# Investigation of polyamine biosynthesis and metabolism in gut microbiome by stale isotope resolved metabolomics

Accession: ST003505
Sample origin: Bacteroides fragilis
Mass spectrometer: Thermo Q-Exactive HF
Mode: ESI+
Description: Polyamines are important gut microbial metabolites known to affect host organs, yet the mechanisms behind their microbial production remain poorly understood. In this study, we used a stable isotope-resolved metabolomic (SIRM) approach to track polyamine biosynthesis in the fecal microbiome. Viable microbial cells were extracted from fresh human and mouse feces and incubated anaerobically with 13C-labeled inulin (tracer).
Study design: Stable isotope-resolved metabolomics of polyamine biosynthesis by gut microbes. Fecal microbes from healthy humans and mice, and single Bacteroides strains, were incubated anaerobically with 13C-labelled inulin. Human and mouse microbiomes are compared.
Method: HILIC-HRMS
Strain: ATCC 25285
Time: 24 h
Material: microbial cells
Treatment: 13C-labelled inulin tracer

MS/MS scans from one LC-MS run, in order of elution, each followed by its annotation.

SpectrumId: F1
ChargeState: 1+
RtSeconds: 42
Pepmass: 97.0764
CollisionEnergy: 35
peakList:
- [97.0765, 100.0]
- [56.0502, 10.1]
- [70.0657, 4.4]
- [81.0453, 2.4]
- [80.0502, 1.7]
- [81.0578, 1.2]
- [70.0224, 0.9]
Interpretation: Ion formula C5H9N2+; adduct and structure open. Confidence 1.00.
Peak formulas, by exact mass: m/z 97.0765 precursor | m/z 81.0453 C4H5N2+ (CH4 lost) | m/z 80.0502 C5H6N+ (NH3 lost) | m/z 70.0657 C4H8N+ (HCN lost) | m/z 56.0502 C3H6N+ (C2H3N lost)

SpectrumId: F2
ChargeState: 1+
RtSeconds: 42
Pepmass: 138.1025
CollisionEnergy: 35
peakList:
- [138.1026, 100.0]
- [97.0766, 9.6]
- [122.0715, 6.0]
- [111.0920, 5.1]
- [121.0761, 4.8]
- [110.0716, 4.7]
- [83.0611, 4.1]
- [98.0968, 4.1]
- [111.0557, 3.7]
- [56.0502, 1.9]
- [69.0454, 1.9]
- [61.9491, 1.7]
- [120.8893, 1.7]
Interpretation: Ion formula C7H12N3+; adduct and structure open. Confidence 0.98.
Peak formulas, by exact mass: m/z 138.1026 precursor | m/z 122.0715 C6H8N3+ (CH4 lost) | m/z 121.0761 C7H9N2+ (NH3 lost) | m/z 111.0920 C6H11N2+ (HCN lost) | m/z 110.0716 C5H8N3+ (C2H4 lost) | m/z 98.0968 C6H12N+ (CN2 lost) | m/z 97.0766 C5H9N2+ (C2H3N lost) | m/z 83.0611 C4H7N2+ (C3H5N lost) | m/z 69.0454 C3H5N2+ (C4H7N lost) | m/z 56.0502 C3H6N+ (C4H6N2 lost)

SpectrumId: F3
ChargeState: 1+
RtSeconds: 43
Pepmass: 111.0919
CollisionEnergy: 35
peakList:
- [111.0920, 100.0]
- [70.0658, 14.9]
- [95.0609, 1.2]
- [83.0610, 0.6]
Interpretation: Ion formula C6H11N2+; adduct and structure open. Confidence 0.99.
Peak formulas, by exact mass: m/z 111.0920 precursor | m/z 95.0609 C5H7N2+ (CH4 lost) | m/z 83.0610 C4H7N2+ (C2H4 lost) | m/z 70.0658 C4H8N+ (C2H3N lost)

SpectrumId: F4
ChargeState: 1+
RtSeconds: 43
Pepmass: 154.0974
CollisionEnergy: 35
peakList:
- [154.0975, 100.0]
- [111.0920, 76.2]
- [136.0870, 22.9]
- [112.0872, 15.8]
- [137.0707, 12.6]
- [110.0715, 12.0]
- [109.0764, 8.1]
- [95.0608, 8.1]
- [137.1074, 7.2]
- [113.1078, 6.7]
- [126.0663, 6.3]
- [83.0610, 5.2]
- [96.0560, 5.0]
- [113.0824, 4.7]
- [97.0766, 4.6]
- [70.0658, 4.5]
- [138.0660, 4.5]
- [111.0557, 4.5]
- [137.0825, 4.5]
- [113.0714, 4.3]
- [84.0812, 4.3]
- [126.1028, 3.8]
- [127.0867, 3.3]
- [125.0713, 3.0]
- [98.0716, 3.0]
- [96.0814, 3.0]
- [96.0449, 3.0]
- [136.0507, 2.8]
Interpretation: Ion C7H12N3O+, likely [M+H]+ of C7H11N3O; structure open. Confidence 0.72.
Peak formulas, by exact mass: m/z 154.0975 precursor | m/z 138.0660 C6H8N3O+ (CH4 lost) | m/z 137.0707 C7H9N2O+ (NH3 lost) | m/z 136.0870 C7H10N3+ (H2O lost) | m/z 127.0867 C6H11N2O+ (HCN lost) | m/z 126.1028 C6H12N3+ (CO lost) | m/z 126.0663 C5H8N3O+ (C2H4 lost) | m/z 113.0714 C5H9N2O+ (C2H3N lost) | m/z 112.0872 C5H10N3+ (C2H2O lost) | m/z 111.0920 C6H11N2+ (HNCO lost) | m/z 111.0557 C5H7N2O+ (C2H5N lost) | m/z 110.0715 C5H8N3+ (C2H4O lost) | m/z 109.0764 C6H9N2+ (CH3NO lost) | m/z 97.0766 C5H9N2+ (C2H3NO lost) | m/z 96.0560 C4H6N3+ (C3H6O lost) | m/z 95.0608 C5H7N2+ (C2H5NO lost) | m/z 84.0812 C5H10N+ (C2H2N2O lost) | m/z 83.0610 C4H7N2+ (C3H5NO lost) | m/z 70.0658 C4H8N+ (C3H4N2O lost)

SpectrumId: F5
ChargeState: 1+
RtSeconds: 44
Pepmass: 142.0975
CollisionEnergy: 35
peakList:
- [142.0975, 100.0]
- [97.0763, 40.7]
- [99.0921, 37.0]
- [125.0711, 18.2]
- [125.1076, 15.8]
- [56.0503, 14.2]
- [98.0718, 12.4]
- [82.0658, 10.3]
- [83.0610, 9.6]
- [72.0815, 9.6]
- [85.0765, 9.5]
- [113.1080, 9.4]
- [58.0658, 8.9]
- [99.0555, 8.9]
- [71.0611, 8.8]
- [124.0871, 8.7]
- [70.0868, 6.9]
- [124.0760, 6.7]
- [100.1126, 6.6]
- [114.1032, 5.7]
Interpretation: Ion formula C6H12N3O+; adduct and structure open. Confidence 0.98.
Peak formulas, by exact mass: m/z 142.0975 precursor | m/z 125.0711 C6H9N2O+ (NH3 lost) | m/z 124.0871 C6H10N3+ (H2O lost) | m/z 114.1032 C5H12N3+ (CO lost) | m/z 99.0921 C5H11N2+ (HNCO lost) | m/z 99.0555 C4H7N2O+ (C2H5N lost) | m/z 98.0718 C4H8N3+ (C2H4O lost) | m/z 97.0763 C5H9N2+ (CH3NO lost) | m/z 85.0765 C4H9N2+ (C2H3NO lost) | m/z 83.0610 C4H7N2+ (C2H5NO lost) | m/z 82.0658 C5H8N+ (CH4N2O lost) | m/z 72.0815 C4H10N+ (C2H2N2O lost) | m/z 71.0611 C3H7N2+ (C3H5NO lost) | m/z 58.0658 C3H8N+ (C3H4N2O lost) | m/z 56.0503 C3H6N+ (C3H6N2O lost)

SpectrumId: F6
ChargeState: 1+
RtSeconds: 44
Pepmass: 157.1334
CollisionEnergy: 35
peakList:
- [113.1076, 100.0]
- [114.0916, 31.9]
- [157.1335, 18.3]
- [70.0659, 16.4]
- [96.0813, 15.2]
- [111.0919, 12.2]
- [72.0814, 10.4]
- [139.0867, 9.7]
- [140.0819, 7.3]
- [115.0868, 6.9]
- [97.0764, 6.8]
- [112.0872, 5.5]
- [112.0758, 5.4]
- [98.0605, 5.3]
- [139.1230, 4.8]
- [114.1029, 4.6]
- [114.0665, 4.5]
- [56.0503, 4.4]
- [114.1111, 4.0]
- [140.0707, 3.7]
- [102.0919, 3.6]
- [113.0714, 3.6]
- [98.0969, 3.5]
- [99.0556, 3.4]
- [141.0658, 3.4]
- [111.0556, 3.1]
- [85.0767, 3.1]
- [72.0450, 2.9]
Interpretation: Ion formula C8H17N2O+; adduct and structure open. Confidence 0.98.
Peak formulas, by exact mass: m/z 157.1335 precursor | m/z 139.1230 C8H15N2+ (H2O lost) | m/z 115.0868 C5H11N2O+ (C3H6 lost) | m/z 114.0916 C6H12NO+ (C2H5N lost) | m/z 113.1076 C6H13N2+ (C2H4O lost) | m/z 112.0758 C6H10NO+ (C2H7N lost) | m/z 111.0919 C6H11N2+ (C2H6O lost) | m/z 98.0605 C5H8NO+ (C3H9N lost) | m/z 97.0764 C5H9N2+ (C3H8O lost) | m/z 96.0813 C6H10N+ (C2H7NO lost) | m/z 72.0814 C4H10N+ (C4H7NO lost) | m/z 70.0659 C4H8N+ (C4H9NO lost) | m/z 56.0503 C3H6N+

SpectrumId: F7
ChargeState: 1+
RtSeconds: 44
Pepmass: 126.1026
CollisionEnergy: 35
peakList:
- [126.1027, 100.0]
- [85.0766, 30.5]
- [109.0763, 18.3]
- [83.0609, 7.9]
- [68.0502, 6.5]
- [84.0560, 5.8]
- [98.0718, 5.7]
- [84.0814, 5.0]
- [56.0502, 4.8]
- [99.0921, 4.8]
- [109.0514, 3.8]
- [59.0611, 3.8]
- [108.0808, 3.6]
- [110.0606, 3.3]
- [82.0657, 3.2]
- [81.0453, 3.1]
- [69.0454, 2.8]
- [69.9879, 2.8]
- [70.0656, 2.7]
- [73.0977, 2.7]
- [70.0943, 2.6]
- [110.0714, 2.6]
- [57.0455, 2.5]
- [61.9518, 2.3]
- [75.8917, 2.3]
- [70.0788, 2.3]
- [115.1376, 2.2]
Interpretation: Ion formula C6H12N3+; adduct and structure open. Confidence 1.00.
Peak formulas, by exact mass: m/z 126.1027 precursor | m/z 110.0714 C5H8N3+ (CH4 lost) | m/z 109.0763 C6H9N2+ (NH3 lost) | m/z 99.0921 C5H11N2+ (HCN lost) | m/z 98.0718 C4H8N3+ (C2H4 lost) | m/z 85.0766 C4H9N2+ (C2H3N lost) | m/z 84.0814 C5H10N+ (CH2N2 lost) | m/z 84.0560 C3H6N3+ (C3H6 lost) | m/z 83.0609 C4H7N2+ (C2H5N lost) | m/z 82.0657 C5H8N+ (CH4N2 lost) | m/z 81.0453 C4H5N2+ (C2H7N lost) | m/z 70.0656 C4H8N+ (C2H4N2 lost) | m/z 69.0454 C3H5N2+ (C3H7N lost) | m/z 68.0502 C4H6N+ (C2H6N2 lost) | m/z 59.0611 C2H7N2+ (C4H5N lost) | m/z 57.0455 C2H5N2+ (C4H7N lost) | m/z 56.0502 C3H6N+ (C3H6N2 lost)

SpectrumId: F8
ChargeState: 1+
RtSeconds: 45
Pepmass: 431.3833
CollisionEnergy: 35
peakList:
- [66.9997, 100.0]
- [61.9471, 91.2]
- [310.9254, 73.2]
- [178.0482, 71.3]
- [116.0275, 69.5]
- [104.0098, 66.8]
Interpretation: Unassigned.

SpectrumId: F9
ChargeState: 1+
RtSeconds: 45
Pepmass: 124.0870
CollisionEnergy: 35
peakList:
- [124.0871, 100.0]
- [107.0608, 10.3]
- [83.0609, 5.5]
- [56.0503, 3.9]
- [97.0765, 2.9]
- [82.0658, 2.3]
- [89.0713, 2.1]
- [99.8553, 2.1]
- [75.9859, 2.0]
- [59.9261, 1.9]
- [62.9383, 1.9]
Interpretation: Ion formula C6H10N3+; adduct and structure open. Confidence 1.00.
Peak formulas, by exact mass: m/z 124.0871 precursor | m/z 107.0608 C6H7N2+ (NH3 lost) | m/z 97.0765 C5H9N2+ (HCN lost) | m/z 83.0609 C4H7N2+ (C2H3N lost) | m/z 82.0658 C5H8N+ (CH2N2 lost) | m/z 56.0503 C3H6N+ (C3H4N2 lost)

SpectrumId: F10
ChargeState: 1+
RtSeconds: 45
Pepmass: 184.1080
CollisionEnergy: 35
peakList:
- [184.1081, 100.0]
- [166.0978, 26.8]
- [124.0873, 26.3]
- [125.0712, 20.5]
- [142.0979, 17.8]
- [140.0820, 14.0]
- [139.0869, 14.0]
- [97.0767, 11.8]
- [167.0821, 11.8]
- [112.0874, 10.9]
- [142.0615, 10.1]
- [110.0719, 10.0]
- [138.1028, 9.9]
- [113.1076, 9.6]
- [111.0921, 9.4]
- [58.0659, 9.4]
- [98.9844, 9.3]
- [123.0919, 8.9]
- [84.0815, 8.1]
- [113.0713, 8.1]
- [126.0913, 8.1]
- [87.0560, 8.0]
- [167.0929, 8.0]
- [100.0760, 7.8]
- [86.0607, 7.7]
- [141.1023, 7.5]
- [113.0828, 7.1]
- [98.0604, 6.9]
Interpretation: Ion C8H14N3O2+, likely [M+H]+ of C8H13N3O2; structure open. Confidence 0.84.
Peak formulas, by exact mass: m/z 184.1081 precursor | m/z 167.0821 C8H11N2O2+ (NH3 lost) | m/z 166.0978 C8H12N3O+ (H2O lost) | m/z 142.0979 C6H12N3O+ (C2H2O lost) | m/z 142.0615 C5H8N3O2+ (C3H6 lost) | m/z 141.1023 C7H13N2O+ (HNCO lost) | m/z 140.0820 C6H10N3O+ (C2H4O lost) | m/z 139.0869 C7H11N2O+ (CH3NO lost) | m/z 138.1028 C7H12N3+ (CH2O2 lost) | m/z 125.0712 C6H9N2O+ (C2H5NO lost) | m/z 124.0873 C6H10N3+ (C2H4O2 lost) | m/z 123.0919 C7H11N2+ (CH3NO2 lost) | m/z 113.1076 C6H13N2+ (C2HNO2 lost) | m/z 113.0713 C5H9N2O+ (C3H5NO lost) | m/z 112.0874 C5H10N3+ (C3H4O2 lost) | m/z 111.0921 C6H11N2+ (C2H3NO2 lost) | m/z 110.0719 C5H8N3+ (C3H6O2 lost) | m/z 100.0760 C5H10NO+ (C3H4N2O lost) | m/z 98.0604 C5H8NO+ (C3H6N2O lost) | m/z 97.0767 C5H9N2+ (C3H5NO2 lost) | m/z 87.0560 C3H7N2O+ (C5H7NO lost) | m/z 86.0607 C4H8NO+ (C4H6N2O lost) | m/z 84.0815 C5H10N+ | m/z 58.0659 C3H8N+

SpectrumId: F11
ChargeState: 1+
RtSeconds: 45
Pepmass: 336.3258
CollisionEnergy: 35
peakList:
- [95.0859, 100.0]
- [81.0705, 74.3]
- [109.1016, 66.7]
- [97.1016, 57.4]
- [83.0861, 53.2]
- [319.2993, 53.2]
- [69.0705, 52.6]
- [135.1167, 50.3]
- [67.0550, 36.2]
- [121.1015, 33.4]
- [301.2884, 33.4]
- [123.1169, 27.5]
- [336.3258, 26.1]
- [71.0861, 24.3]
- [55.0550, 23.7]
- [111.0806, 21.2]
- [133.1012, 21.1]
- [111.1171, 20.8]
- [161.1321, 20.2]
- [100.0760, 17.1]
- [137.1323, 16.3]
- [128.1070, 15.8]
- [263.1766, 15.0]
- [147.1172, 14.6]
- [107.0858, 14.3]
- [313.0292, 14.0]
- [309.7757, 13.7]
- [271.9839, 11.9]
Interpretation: Ion C22H42NO+, likely [M+H]+ of C22H41NO; structure open. Confidence 0.90.
Peak formulas, by exact mass: m/z 336.3258 precursor | m/z 319.2993 C22H39O+ (NH3 lost) | m/z 161.1321 C12H17+ | m/z 147.1172 C11H15+ | m/z 137.1323 C10H17+ | m/z 135.1167 C10H15+ | m/z 133.1012 C10H13+ | m/z 128.1070 C7H14NO+ | m/z 123.1169 C9H15+ | m/z 121.1015 C9H13+ | m/z 111.1171 C8H15+ | m/z 111.0806 C7H11O+ | m/z 109.1016 C8H13+ | m/z 107.0858 C8H11+ | m/z 100.0760 C5H10NO+ | m/z 97.1016 C7H13+ | m/z 95.0859 C7H11+ | m/z 83.0861 C6H11+ | m/z 81.0705 C6H9+ | m/z 71.0861 C5H11+ | m/z 69.0705 C5H9+ | m/z 67.0550 C5H7+ | m/z 55.0550 C4H7+

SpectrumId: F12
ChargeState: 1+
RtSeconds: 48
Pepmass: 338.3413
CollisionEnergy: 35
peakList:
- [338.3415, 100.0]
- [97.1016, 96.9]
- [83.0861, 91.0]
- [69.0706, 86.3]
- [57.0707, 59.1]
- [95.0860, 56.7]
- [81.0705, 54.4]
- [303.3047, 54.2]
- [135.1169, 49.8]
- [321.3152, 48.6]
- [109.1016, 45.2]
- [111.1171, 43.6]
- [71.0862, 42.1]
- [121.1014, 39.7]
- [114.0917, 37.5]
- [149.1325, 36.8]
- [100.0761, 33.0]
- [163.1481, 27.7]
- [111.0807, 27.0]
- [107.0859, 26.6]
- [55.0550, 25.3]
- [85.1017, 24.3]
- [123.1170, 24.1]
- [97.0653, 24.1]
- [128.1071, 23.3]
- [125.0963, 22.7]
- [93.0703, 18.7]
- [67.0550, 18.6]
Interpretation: Ion formula C22H44NO+; adduct and structure open. Confidence 1.00.
Peak formulas, by exact mass: m/z 338.3415 precursor | m/z 321.3152 C22H41O+ (NH3 lost) | m/z 303.3047 C22H39+ (H2O + NH3 lost) | m/z 163.1481 C12H19+ | m/z 149.1325 C11H17+ | m/z 135.1169 C10H15+ | m/z 128.1071 C7H14NO+ | m/z 125.0963 C8H13O+ | m/z 123.1170 C9H15+ | m/z 121.1014 C9H13+ | m/z 114.0917 C6H12NO+ | m/z 111.1171 C8H15+ | m/z 111.0807 C7H11O+ | m/z 109.1016 C8H13+ | m/z 107.0859 C8H11+ | m/z 100.0761 C5H10NO+ | m/z 97.1016 C7H13+ | m/z 97.0653 C6H9O+ | m/z 95.0860 C7H11+ | m/z 93.0703 C7H9+ | m/z 85.1017 C6H13+ | m/z 83.0861 C6H11+ | m/z 81.0705 C6H9+ | m/z 71.0862 C5H11+ | m/z 69.0706 C5H9+ | m/z 67.0550 C5H7+ | m/z 57.0707 C4H9+ | m/z 55.0550 C4H7+

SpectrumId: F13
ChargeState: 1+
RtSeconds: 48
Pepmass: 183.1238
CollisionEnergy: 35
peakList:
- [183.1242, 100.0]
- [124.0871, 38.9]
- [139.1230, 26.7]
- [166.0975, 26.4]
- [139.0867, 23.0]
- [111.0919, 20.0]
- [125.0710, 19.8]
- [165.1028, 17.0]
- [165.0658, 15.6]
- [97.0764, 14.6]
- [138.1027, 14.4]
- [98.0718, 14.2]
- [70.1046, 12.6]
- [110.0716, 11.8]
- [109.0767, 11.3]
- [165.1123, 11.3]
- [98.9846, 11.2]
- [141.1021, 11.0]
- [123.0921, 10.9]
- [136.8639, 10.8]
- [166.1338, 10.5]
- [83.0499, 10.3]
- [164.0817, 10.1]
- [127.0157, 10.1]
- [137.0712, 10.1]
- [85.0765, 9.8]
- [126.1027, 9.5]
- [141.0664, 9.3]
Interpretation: Ion C8H15N4O+, likely [M+H]+ of C8H14N4O; structure open. Confidence 0.79.
Peak formulas, by exact mass: m/z 183.1242 precursor | m/z 166.0975 C8H12N3O+ (NH3 lost) | m/z 141.1021 C7H13N2O+ (CH2N2 lost) | m/z 139.0867 C7H11N2O+ (CH4N2 lost) | m/z 138.1027 C7H12N3+ (CH3NO lost) | m/z 137.0712 C7H9N2O+ (CH6N2 lost) | m/z 126.1027 C6H12N3+ (C2H3NO lost) | m/z 125.0710 C6H9N2O+ (C2H6N2 lost) | m/z 124.0871 C6H10N3+ (C2H5NO lost) | m/z 123.0921 C7H11N2+ (CH4N2O lost) | m/z 111.0919 C6H11N2+ (C2H4N2O lost) | m/z 110.0716 C5H8N3+ (C3H7NO lost) | m/z 109.0767 C6H9N2+ (C2H6N2O lost) | m/z 98.0718 C4H8N3+ (C4H7NO lost) | m/z 97.0764 C5H9N2+ (C3H6N2O lost) | m/z 85.0765 C4H9N2+ (C4H6N2O lost) | m/z 83.0499 C5H7O+

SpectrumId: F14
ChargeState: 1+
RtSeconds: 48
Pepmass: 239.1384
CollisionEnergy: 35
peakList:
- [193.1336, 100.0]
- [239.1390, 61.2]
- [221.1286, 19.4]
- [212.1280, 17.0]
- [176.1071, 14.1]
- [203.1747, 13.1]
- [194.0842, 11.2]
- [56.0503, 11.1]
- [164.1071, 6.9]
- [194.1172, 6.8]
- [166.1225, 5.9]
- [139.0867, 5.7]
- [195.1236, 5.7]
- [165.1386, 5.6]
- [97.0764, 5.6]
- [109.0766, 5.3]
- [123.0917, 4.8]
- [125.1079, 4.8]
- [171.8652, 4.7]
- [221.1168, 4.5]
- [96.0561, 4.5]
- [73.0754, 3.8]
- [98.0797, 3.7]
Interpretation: Ion formula C12H19N2O3+; adduct and structure open. Confidence 0.98.
Peak formulas, by exact mass: m/z 239.1390 precursor | m/z 221.1286 C12H17N2O2+ (H2O lost) | m/z 212.1280 C11H18NO3+ (HCN lost) | m/z 194.1172 C11H16NO2+ (CH3NO lost) | m/z 193.1336 C11H17N2O+ (CH2O2 lost) | m/z 176.1071 C11H14NO+ (CH5NO2 lost) | m/z 166.1225 C10H16NO+ (C2H3NO2 lost) | m/z 165.1386 C10H17N2+ (C2H2O3 lost) | m/z 164.1071 C10H14NO+ (C2H5NO2 lost) | m/z 139.0867 C7H11N2O+ | m/z 125.1079 C7H13N2+ | m/z 123.0917 C7H11N2+ | m/z 109.0766 C6H9N2+ | m/z 97.0764 C5H9N2+ | m/z 56.0503 C3H6N+
Ranked candidates for C12H18N2O3 [M+H]+: O=C(O)C1C2CNCC(C2)C2CCCC(=O)N21 4% | 2-amino-6-(2-formyl-5-methylpyrrol-1-yl)hexanoic acid, Cc1ccc(C=O)n1CCCCC(N)C(=O)O (in silico) 4% | O=C(O)C1CC2(CN1)CC1(CCCC1)NC2=O 3% | not listed 89%

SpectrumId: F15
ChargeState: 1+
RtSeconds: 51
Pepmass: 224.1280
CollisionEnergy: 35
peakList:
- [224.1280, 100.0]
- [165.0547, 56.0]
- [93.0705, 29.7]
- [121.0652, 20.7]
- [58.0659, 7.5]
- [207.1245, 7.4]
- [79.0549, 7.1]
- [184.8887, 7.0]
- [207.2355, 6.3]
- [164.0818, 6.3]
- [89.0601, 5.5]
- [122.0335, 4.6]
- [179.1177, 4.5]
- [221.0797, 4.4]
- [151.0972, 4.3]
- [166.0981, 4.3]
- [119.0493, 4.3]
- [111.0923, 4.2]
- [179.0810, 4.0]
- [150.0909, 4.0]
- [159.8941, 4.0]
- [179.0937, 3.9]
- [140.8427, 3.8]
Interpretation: Ion formula C12H18NO3+; adduct and structure open. Confidence 0.95.
Peak formulas, by exact mass: m/z 224.1280 precursor | m/z 165.0547 C9H9O3+ (C3H9N lost) | m/z 150.0909 C9H12NO+ (C3H6O2 lost) | m/z 121.0652 C8H9O+ | m/z 119.0493 C8H7O+ | m/z 93.0705 C7H9+ | m/z 79.0549 C6H7+ | m/z 58.0659 C3H8N+

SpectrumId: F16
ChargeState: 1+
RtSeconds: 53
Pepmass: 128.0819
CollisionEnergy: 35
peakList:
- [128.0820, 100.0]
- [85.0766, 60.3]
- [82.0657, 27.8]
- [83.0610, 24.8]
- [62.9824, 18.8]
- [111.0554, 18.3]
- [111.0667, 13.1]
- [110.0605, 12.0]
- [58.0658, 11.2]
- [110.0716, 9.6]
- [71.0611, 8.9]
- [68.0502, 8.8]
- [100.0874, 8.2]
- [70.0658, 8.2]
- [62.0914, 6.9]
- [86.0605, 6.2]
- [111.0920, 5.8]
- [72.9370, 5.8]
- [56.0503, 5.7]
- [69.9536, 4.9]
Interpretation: Ion formula C5H10N3O+; adduct and structure open. Confidence 1.00.
Peak formulas, by exact mass: m/z 128.0820 precursor | m/z 111.0554 C5H7N2O+ (NH3 lost) | m/z 110.0716 C5H8N3+ (H2O lost) | m/z 100.0874 C4H10N3+ (CO lost) | m/z 86.0605 C4H8NO+ (CH2N2 lost) | m/z 85.0766 C4H9N2+ (HNCO lost) | m/z 83.0610 C4H7N2+ (CH3NO lost) | m/z 71.0611 C3H7N2+ (C2H3NO lost) | m/z 70.0658 C4H8N+ (CH2N2O lost) | m/z 68.0502 C4H6N+ (CH4N2O lost) | m/z 58.0658 C3H8N+ (C2H2N2O lost) | m/z 56.0503 C3H6N+ (C2H4N2O lost)

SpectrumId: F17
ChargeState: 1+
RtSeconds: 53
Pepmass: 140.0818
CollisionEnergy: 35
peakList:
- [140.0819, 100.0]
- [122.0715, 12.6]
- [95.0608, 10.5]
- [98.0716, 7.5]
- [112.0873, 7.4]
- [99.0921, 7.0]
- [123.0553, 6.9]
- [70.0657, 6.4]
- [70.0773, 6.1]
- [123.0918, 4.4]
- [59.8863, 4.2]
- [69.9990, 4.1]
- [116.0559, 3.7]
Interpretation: Ion C6H10N3O+, likely [M+H]+ of C6H9N3O; structure open. Confidence 0.87.
Peak formulas, by exact mass: m/z 140.0819 precursor | m/z 123.0553 C6H7N2O+ (NH3 lost) | m/z 122.0715 C6H8N3+ (H2O lost) | m/z 112.0873 C5H10N3+ (CO lost) | m/z 98.0716 C4H8N3+ (C2H2O lost) | m/z 95.0608 C5H7N2+ (CH3NO lost) | m/z 70.0657 C4H8N+ (C2H2N2O lost)
Ranked candidates for C6H9N3O [M+H]+: N-[2-(1H-imidazol-5-yl)ethyl]formamide, O=CNCCc1cnc[nH]1 34% | histidinal, NC(C=O)Cc1c[nH]cn1 7% | not listed 59%

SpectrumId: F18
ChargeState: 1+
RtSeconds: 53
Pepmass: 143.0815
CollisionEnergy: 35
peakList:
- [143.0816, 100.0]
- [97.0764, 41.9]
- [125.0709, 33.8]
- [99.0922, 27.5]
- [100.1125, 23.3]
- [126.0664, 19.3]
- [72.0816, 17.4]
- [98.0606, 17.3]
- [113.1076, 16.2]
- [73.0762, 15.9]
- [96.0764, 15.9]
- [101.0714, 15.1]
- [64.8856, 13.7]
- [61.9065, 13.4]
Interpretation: Ion formula C6H11N2O2+; adduct and structure open. Confidence 0.99.
Peak formulas, by exact mass: m/z 143.0816 precursor | m/z 125.0709 C6H9N2O+ (H2O lost) | m/z 101.0714 C4H9N2O+ (C2H2O lost) | m/z 99.0922 C5H11N2+ (CO2 lost) | m/z 98.0606 C5H8NO+ (CH3NO lost) | m/z 97.0764 C5H9N2+ (CH2O2 lost) | m/z 73.0762 C3H9N2+ (C3H2O2 lost) | m/z 72.0816 C4H10N+ (C2HNO2 lost)

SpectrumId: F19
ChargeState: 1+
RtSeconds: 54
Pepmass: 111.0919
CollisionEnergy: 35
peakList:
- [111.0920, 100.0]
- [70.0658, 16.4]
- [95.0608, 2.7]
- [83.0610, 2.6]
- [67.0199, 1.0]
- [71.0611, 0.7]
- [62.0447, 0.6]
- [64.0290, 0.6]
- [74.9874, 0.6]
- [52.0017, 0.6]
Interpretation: Ion formula C6H11N2+; adduct and structure open. Confidence 0.99.
Peak formulas, by exact mass: m/z 111.0920 precursor | m/z 95.0608 C5H7N2+ (CH4 lost) | m/z 83.0610 C4H7N2+ (C2H4 lost) | m/z 71.0611 C3H7N2+ (C3H4 lost) | m/z 70.0658 C4H8N+ (C2H3N lost)

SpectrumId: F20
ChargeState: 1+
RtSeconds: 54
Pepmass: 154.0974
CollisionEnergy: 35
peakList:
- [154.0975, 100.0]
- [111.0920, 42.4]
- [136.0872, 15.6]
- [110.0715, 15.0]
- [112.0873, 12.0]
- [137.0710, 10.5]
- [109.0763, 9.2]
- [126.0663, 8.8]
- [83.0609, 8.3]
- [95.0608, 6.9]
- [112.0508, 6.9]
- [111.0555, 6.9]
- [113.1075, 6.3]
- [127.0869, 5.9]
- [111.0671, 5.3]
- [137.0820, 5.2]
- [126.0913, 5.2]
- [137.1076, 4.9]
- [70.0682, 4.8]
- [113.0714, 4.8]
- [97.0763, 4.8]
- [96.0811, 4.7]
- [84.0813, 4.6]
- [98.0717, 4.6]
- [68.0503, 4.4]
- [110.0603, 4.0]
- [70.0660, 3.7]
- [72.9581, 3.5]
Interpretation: Ion C7H12N3O+, likely [M+H]+ of C7H11N3O; structure open. Confidence 0.73.
Peak formulas, by exact mass: m/z 154.0975 precursor | m/z 137.0710 C7H9N2O+ (NH3 lost) | m/z 136.0872 C7H10N3+ (H2O lost) | m/z 127.0869 C6H11N2O+ (HCN lost) | m/z 126.0663 C5H8N3O+ (C2H4 lost) | m/z 113.0714 C5H9N2O+ (C2H3N lost) | m/z 112.0873 C5H10N3+ (C2H2O lost) | m/z 112.0508 C4H6N3O+ (C3H6 lost) | m/z 111.0920 C6H11N2+ (HNCO lost) | m/z 111.0555 C5H7N2O+ (C2H5N lost) | m/z 110.0715 C5H8N3+ (C2H4O lost) | m/z 110.0603 C6H8NO+ (CH4N2 lost) | m/z 109.0763 C6H9N2+ (CH3NO lost) | m/z 98.0717 C4H8N3+ (C3H4O lost) | m/z 97.0763 C5H9N2+ (C2H3NO lost) | m/z 96.0811 C6H10N+ (CH2N2O lost) | m/z 95.0608 C5H7N2+ (C2H5NO lost) | m/z 84.0813 C5H10N+ (C2H2N2O lost) | m/z 83.0609 C4H7N2+ (C3H5NO lost) | m/z 70.0660 C4H8N+ (C3H4N2O lost) | m/z 68.0503 C4H6N+ (C3H6N2O lost)
